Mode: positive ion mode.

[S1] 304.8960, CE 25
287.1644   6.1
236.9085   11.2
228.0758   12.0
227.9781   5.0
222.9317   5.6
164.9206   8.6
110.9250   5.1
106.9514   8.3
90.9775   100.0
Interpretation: No confident match or formula. tR 360 s.

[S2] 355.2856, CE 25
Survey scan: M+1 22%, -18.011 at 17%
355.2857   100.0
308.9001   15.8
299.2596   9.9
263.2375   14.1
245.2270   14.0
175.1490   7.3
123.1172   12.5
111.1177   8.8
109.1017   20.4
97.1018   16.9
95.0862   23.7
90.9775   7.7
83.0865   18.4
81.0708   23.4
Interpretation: Ion formula C21H39O4+; adduct and structure open. Estimated probability 1.00. tR 361 s.
Fragment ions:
- 81.0708 C6H9+
- 83.0865 C6H11+
- 95.0862 C7H11+
- 97.1018 C7H13+
- 109.1017 C8H13+
- 111.1177 C8H15+
- 123.1172 C9H15+
- 175.1490 C13H19+
- 299.2596 C18H35O3+
- 355.2857 C21H39O4+ (precursor)

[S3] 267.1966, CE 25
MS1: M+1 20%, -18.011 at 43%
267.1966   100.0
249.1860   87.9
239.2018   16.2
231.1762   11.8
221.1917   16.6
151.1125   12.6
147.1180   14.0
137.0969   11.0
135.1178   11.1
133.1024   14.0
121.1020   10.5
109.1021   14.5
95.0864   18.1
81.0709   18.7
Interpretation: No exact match. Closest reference: FA 18:2;O ([M+H]+ 297.2424), shifted by -30.0470 (-C2H6). Likely C16H26O3, observed as [M+H]+. The scaffold is a hypothesis. tR 362 s.
Fragment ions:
- 81.0709 C6H9+
- 95.0864 C7H11+
- 109.1021 C8H13+
- 121.1020 C9H13+
- 133.1024 C10H13+
- 135.1178 C10H15+
- 137.0969 C9H13O+
- 147.1180 C11H15+
- 151.1125 C10H15O+
- 221.1917 C15H25O+
- 231.1762 C16H23O+
- 249.1860 C16H25O2+
- 267.1966 C16H27O3+ (precursor)

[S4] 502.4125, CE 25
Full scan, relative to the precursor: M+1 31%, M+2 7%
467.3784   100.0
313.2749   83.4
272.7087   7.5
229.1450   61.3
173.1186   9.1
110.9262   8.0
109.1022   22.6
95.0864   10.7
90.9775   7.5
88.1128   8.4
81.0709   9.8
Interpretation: Tentative composition C28H56NO6+. tR 362 s.
Fragment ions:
- 81.0709 C6H9+
- 95.0864 C7H11+
- 109.1022 C8H13+
- 173.1186 C9H17O3+
- 229.1450 C12H21O4+
- 467.3784 C28H51O5+

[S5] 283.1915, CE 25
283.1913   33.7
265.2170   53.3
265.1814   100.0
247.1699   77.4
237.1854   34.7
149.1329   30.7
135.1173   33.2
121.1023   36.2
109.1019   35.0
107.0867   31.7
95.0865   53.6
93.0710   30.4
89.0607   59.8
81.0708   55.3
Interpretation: Ion formula C16H27O4+; adduct and structure open. Estimated probability 0.99. tR 362 s.
Fragment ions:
- 81.0708 C6H9+
- 93.0710 C7H9+
- 95.0865 C7H11+
- 107.0867 C8H11+
- 109.1019 C8H13+
- 121.1023 C9H13+
- 135.1173 C10H15+
- 149.1329 C11H17+
- 265.1814 C16H25O3+
- 283.1913 C16H27O4+ (precursor)

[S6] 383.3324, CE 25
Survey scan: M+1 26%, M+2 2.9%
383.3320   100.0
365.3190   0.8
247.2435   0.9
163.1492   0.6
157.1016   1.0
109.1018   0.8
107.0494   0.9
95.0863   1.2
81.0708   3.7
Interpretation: Ion formula C27H43O+; adduct and structure open. Class: Steroids and steroid derivatives. Estimated probability 1.00. tR 363 s.
Fragment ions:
- 81.0708 C6H9+
- 95.0863 C7H11+
- 107.0494 C7H7O+
- 109.1018 C8H13+
- 157.1016 C12H13+
- 163.1492 C12H19+
- 247.2435 C18H31+
- 383.3320 C27H43O+ (precursor)

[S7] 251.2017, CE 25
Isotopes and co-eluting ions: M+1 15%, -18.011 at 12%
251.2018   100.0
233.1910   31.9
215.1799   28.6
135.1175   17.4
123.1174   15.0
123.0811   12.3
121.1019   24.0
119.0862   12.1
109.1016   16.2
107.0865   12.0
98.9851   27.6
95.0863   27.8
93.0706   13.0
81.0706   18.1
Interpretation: Ion formula C16H27O2+; adduct and structure open. Estimated probability 1.00. tR 363 s.
Fragment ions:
- 81.0706 C6H9+
- 93.0706 C7H9+
- 95.0863 C7H11+
- 107.0865 C8H11+
- 109.1016 C8H13+
- 119.0862 C9H11+
- 121.1019 C9H13+
- 123.0811 C8H11O+
- 123.1174 C9H15+
- 135.1175 C10H15+
- 233.1910 C16H25O+
- 251.2018 C16H27O2+ (precursor)

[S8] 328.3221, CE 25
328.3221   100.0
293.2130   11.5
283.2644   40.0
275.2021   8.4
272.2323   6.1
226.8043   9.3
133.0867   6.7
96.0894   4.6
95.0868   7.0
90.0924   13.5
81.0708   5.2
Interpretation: Ion formula C20H42NO2+; adduct and structure open. Estimated probability 0.99. tR 366 s.
Fragment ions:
- 81.0708 C6H9+
- 90.0924 C4H12NO+
- 95.0868 C7H11+
- 283.2644 C18H35O2+
- 328.3221 C20H42NO2+ (precursor)
Ranked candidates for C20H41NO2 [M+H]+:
- 0.25 2-(dimethylamino)ethyl hexadecanoate, CCCCCCCCCCCCCCCC(=O)OCCN(C)C
- 0.07 1-(dimethylamino)ethyl hexadecanoate, CCCCCCCCCCCCCCCC(=O)OC(C)N(C)C
- 0.06 N-ethyl-N-(2-hydroxyethyl)hexadecanamide, CCCCCCCCCCCCCCCC(=O)N(CC)CCO
- 0.62 something else

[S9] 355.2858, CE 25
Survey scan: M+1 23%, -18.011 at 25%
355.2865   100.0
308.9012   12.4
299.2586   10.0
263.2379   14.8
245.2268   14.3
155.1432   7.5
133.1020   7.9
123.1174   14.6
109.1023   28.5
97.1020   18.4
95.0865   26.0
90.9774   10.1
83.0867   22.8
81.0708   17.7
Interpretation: Ion formula C21H39O4+; adduct and structure open. Estimated probability 0.99. tR 368 s.
Fragment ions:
- 81.0708 C6H9+
- 83.0867 C6H11+
- 95.0865 C7H11+
- 97.1020 C7H13+
- 109.1023 C8H13+
- 123.1174 C9H15+
- 133.1020 C10H13+
- 355.2865 C21H39O4+ (precursor)

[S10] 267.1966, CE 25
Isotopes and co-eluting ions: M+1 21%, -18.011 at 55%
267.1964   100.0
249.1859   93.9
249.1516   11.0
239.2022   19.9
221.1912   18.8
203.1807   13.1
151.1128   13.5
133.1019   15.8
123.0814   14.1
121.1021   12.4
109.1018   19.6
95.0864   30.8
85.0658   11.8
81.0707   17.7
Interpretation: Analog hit: FA 18:2;O | [M+H]+ | delta -30.0470 | -C2H6. Ion C16H27O3+, neutral C16H26O3. The scaffold is a hypothesis. tR 368 s.
Fragment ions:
- 81.0707 C6H9+
- 95.0864 C7H11+
- 109.1018 C8H13+
- 121.1021 C9H13+
- 123.0814 C8H11O+
- 133.1019 C10H13+
- 151.1128 C10H15O+
- 203.1807 C15H23+
- 221.1912 C15H25O+
- 267.1964 C16H27O3+ (precursor)

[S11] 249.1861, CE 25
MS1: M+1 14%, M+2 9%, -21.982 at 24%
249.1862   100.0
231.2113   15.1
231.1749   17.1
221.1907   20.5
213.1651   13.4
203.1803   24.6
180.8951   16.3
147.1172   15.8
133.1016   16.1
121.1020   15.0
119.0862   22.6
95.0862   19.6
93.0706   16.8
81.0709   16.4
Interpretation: Ion formula C16H25O2+; adduct and structure open. Estimated probability 1.00. tR 370 s.
Fragment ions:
- 81.0709 C6H9+
- 93.0706 C7H9+
- 95.0862 C7H11+
- 119.0862 C9H11+
- 121.1020 C9H13+
- 133.1016 C10H13+
- 147.1172 C11H15+
- 203.1803 C15H23+
- 213.1651 C16H21+
- 249.1862 C16H25O2+ (precursor)

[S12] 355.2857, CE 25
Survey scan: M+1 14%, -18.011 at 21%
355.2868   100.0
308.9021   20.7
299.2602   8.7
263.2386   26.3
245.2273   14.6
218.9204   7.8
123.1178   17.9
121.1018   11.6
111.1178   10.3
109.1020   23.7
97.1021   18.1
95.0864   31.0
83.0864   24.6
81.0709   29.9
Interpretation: Ion formula C21H39O4+; adduct and structure open. Estimated probability 0.99. tR 375 s.
Fragment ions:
- 81.0709 C6H9+
- 83.0864 C6H11+
- 95.0864 C7H11+
- 97.1021 C7H13+
- 109.1020 C8H13+
- 111.1178 C8H15+
- 121.1018 C9H13+
- 123.1178 C9H15+
- 263.2386 C18H31O+
- 299.2602 C18H35O3+
- 355.2868 C21H39O4+ (precursor)

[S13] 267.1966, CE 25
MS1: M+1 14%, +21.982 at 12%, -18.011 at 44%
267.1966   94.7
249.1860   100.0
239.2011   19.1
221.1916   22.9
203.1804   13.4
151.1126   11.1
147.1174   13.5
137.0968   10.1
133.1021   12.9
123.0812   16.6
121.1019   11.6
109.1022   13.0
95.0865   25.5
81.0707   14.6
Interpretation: Level 3: related to FA 18:2;O, with -C2H6 (-30.0470 Da). So [M+H]+ of C16H26O3. The formula is firmer than the structure. tR 375 s.
Fragment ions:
- 81.0707 C6H9+
- 95.0865 C7H11+
- 109.1022 C8H13+
- 121.1019 C9H13+
- 123.0812 C8H11O+
- 133.1021 C10H13+
- 137.0968 C9H13O+
- 147.1174 C11H15+
- 151.1126 C10H15O+
- 203.1804 C15H23+
- 221.1916 C15H25O+
- 249.1860 C16H25O2+
- 267.1966 C16H27O3+ (precursor)

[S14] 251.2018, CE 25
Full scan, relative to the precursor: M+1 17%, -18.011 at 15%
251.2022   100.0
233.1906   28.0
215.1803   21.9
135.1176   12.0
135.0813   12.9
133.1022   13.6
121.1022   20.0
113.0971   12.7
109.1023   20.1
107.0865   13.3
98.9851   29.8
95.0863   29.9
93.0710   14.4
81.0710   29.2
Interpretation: Ion formula C16H27O2+; adduct and structure open. Estimated probability 1.00. tR 376 s.
Fragment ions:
- 81.0710 C6H9+
- 93.0710 C7H9+
- 95.0863 C7H11+
- 107.0865 C8H11+
- 109.1023 C8H13+
- 113.0971 C7H13O+
- 121.1022 C9H13+
- 133.1022 C10H13+
- 135.0813 C9H11O+
- 135.1176 C10H15+
- 215.1803 C16H23+
- 251.2022 C16H27O2+ (precursor)

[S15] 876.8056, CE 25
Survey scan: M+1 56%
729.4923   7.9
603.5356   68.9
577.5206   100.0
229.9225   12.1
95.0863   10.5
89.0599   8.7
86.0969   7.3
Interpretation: Level 3: TG 52:2 | C55H102O6 | [M+NH4]+. tR 377 s.
Fragment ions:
- 95.0863 C7H11+

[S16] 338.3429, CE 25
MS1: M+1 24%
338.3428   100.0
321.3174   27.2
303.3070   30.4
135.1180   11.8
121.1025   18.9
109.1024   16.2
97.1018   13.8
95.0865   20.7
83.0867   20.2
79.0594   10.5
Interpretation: Ion formula C22H44NO+; adduct and structure open. Estimated probability 1.00. tR 378 s.
Fragment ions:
- 83.0867 C6H11+
- 95.0865 C7H11+
- 97.1018 C7H13+
- 109.1024 C8H13+
- 121.1025 C9H13+
- 135.1180 C10H15+
- 303.3070 C22H39+
- 321.3174 C22H41O+
- 338.3428 C22H44NO+ (precursor)

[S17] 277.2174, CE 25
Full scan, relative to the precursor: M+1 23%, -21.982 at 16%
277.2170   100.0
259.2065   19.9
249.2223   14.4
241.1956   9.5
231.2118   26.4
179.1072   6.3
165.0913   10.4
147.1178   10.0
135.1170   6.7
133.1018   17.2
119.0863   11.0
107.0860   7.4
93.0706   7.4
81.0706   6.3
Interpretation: Ion formula C18H29O2+; adduct and structure open. Estimated probability 1.00. tR 379 s.
Fragment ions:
- 81.0706 C6H9+
- 93.0706 C7H9+
- 107.0860 C8H11+
- 119.0863 C9H11+
- 133.1018 C10H13+
- 135.1170 C10H15+
- 147.1178 C11H15+
- 179.1072 C11H15O2+
- 231.2118 C17H27+
- 277.2170 C18H29O2+ (precursor)

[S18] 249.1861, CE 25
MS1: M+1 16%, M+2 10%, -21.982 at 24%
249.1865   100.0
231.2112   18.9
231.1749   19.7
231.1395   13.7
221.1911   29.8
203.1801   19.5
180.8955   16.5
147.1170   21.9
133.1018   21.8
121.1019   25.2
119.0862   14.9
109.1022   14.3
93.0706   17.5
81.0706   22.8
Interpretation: Ion formula C16H25O2+; adduct and structure open. Estimated probability 1.00. tR 380 s.
Fragment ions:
- 81.0706 C6H9+
- 93.0706 C7H9+
- 109.1022 C8H13+
- 119.0862 C9H11+
- 121.1019 C9H13+
- 133.1018 C10H13+
- 147.1170 C11H15+
- 203.1801 C15H23+
- 221.1911 C15H25O+
- 249.1865 C16H25O2+ (precursor)

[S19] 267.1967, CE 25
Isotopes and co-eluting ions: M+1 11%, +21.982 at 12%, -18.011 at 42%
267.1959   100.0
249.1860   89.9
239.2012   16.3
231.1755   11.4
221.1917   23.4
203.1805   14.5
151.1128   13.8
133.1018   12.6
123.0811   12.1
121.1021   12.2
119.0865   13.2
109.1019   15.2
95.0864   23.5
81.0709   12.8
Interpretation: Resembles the [M+H]+ spectrum of FA 18:2;O (m/z 297.2424); the precursor differs by -C2H6. That gives C16H26O3 ([M+H]+). The link is tentative. tR 382 s.
Fragment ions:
- 81.0709 C6H9+
- 95.0864 C7H11+
- 109.1019 C8H13+
- 119.0865 C9H11+
- 121.1021 C9H13+
- 123.0811 C8H11O+
- 133.1018 C10H13+
- 151.1128 C10H15O+
- 203.1805 C15H23+
- 221.1917 C15H25O+
- 231.1755 C16H23O+
- 249.1860 C16H25O2+
- 267.1959 C16H27O3+ (precursor)

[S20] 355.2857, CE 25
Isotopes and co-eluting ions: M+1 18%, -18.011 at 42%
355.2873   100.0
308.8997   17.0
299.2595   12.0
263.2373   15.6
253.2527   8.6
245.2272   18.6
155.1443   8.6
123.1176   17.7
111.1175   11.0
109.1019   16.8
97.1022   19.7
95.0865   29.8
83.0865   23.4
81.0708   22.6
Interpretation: Ion formula C21H39O4+; adduct and structure open. Possibly formed in the source. Estimated probability 0.99. tR 382 s.
Fragment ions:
- 81.0708 C6H9+
- 83.0865 C6H11+
- 95.0865 C7H11+
- 97.1022 C7H13+
- 109.1019 C8H13+
- 111.1175 C8H15+
- 123.1176 C9H15+
- 155.1443 C10H19O+
- 299.2595 C18H35O3+
- 355.2873 C21H39O4+ (precursor)

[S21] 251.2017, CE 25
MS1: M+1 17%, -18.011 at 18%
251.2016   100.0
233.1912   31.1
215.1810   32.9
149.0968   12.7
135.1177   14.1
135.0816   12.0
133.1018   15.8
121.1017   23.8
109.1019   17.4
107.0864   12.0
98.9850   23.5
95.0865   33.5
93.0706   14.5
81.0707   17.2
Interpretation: Ion formula C16H27O2+; adduct and structure open. Estimated probability 1.00. tR 383 s.
Fragment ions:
- 81.0707 C6H9+
- 93.0706 C7H9+
- 95.0865 C7H11+
- 107.0864 C8H11+
- 109.1019 C8H13+
- 121.1017 C9H13+
- 133.1018 C10H13+
- 135.0816 C9H11O+
- 135.1177 C10H15+
- 149.0968 C10H13O+
- 215.1810 C16H23+
- 233.1912 C16H25O+
- 251.2016 C16H27O2+ (precursor)

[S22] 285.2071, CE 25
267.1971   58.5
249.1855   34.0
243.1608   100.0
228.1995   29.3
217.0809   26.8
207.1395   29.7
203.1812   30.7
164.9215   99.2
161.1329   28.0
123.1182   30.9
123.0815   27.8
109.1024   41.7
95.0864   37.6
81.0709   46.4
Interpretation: Ion formula C16H29O4+; adduct and structure open. Estimated probability 0.98. tR 385 s.
Fragment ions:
- 81.0709 C6H9+
- 95.0864 C7H11+
- 109.1024 C8H13+
- 123.0815 C8H11O+
- 123.1182 C9H15+
- 203.1812 C15H23+
- 207.1395 C13H19O2+
- 243.1608 C13H23O4+
- 267.1971 C16H27O3+

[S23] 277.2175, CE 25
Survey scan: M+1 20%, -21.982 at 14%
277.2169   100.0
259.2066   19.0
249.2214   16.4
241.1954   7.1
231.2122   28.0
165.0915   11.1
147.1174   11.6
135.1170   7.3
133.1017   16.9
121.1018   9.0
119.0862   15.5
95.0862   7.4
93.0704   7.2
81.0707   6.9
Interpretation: Ion formula C18H29O2+; adduct and structure open. Estimated probability 1.00. tR 386 s.
Fragment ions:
- 81.0707 C6H9+
- 93.0704 C7H9+
- 95.0862 C7H11+
- 119.0862 C9H11+
- 121.1018 C9H13+
- 133.1017 C10H13+
- 135.1170 C10H15+
- 147.1174 C11H15+
- 165.0915 C10H13O2+
- 231.2122 C17H27+
- 277.2169 C18H29O2+ (precursor)

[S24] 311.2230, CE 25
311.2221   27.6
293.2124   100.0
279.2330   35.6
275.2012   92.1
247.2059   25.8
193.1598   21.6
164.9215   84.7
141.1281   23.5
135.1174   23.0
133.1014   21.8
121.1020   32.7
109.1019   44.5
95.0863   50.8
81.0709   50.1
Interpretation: Ion formula C18H31O4+; adduct and structure open. Estimated probability 1.00. tR 386 s.
Fragment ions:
- 81.0709 C6H9+
- 95.0863 C7H11+
- 109.1019 C8H13+
- 121.1020 C9H13+
- 133.1014 C10H13+
- 135.1174 C10H15+
- 141.1281 C9H17O+
- 193.1598 C13H21O+
- 293.2124 C18H29O3+
- 311.2221 C18H31O4+ (precursor)

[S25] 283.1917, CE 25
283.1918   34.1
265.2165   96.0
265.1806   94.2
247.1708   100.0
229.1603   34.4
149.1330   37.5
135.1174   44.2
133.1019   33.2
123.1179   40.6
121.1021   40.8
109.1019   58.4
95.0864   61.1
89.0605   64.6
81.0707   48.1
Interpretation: Ion formula C16H27O4+; adduct and structure open. Estimated probability 0.99. tR 387 s.
Fragment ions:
- 81.0707 C6H9+
- 95.0864 C7H11+
- 109.1019 C8H13+
- 121.1021 C9H13+
- 123.1179 C9H15+
- 133.1019 C10H13+
- 135.1174 C10H15+
- 149.1330 C11H17+
- 229.1603 C16H21O+
- 247.1708 C16H23O2+
- 283.1918 C16H27O4+ (precursor)

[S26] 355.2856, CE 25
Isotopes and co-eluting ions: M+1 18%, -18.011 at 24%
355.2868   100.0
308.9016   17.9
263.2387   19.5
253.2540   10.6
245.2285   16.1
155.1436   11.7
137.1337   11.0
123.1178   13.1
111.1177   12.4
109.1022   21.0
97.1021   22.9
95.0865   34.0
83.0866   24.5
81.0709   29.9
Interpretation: Ion formula C21H39O4+; adduct and structure open. Possibly formed in the source. Estimated probability 0.99. tR 389 s.
Fragment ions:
- 81.0709 C6H9+
- 83.0866 C6H11+
- 95.0865 C7H11+
- 97.1021 C7H13+
- 109.1022 C8H13+
- 111.1177 C8H15+
- 123.1178 C9H15+
- 137.1337 C10H17+
- 155.1436 C10H19O+
- 245.2285 C18H29+
- 253.2540 C17H33O+
- 263.2387 C18H31O+
- 355.2868 C21H39O4+ (precursor)

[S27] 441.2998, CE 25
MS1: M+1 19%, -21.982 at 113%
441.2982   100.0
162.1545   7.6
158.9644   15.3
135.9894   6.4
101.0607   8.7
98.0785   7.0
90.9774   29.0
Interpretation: Unknown. tR 390 s.

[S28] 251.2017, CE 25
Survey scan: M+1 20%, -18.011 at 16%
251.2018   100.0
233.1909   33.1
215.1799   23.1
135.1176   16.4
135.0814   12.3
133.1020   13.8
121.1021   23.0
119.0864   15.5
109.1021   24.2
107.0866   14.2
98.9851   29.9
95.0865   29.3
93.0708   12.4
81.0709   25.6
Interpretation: Ion formula C16H27O2+; adduct and structure open. Estimated probability 1.00. tR 390 s.
Fragment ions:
- 81.0709 C6H9+
- 93.0708 C7H9+
- 95.0865 C7H11+
- 107.0866 C8H11+
- 109.1021 C8H13+
- 119.0864 C9H11+
- 121.1021 C9H13+
- 133.1020 C10H13+
- 135.0814 C9H11O+
- 135.1176 C10H15+
- 233.1909 C16H25O+
- 251.2018 C16H27O2+ (precursor)

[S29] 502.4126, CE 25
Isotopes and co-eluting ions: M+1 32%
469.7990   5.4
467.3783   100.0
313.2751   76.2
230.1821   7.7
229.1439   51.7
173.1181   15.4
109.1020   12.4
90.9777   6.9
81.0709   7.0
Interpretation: Tentative composition C28H56NO6+. tR 390 s.
Fragment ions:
- 81.0709 C6H9+
- 109.1020 C8H13+
- 173.1181 C9H17O3+
- 313.2751 C19H37O3+
- 467.3783 C28H51O5+

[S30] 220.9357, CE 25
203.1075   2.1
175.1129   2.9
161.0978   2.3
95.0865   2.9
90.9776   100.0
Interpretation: Unknown. tR 393 s.

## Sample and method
Source: Mus musculus
MS platform: Thermo Q Exactive Plus Orbitrap
Method: positive mode, reversed phase C18
Time: 16 weeks
Material: liver
Treatment: normal diet
Genotype: LBP overexpression knock-in (LBP KI/KI)
Sample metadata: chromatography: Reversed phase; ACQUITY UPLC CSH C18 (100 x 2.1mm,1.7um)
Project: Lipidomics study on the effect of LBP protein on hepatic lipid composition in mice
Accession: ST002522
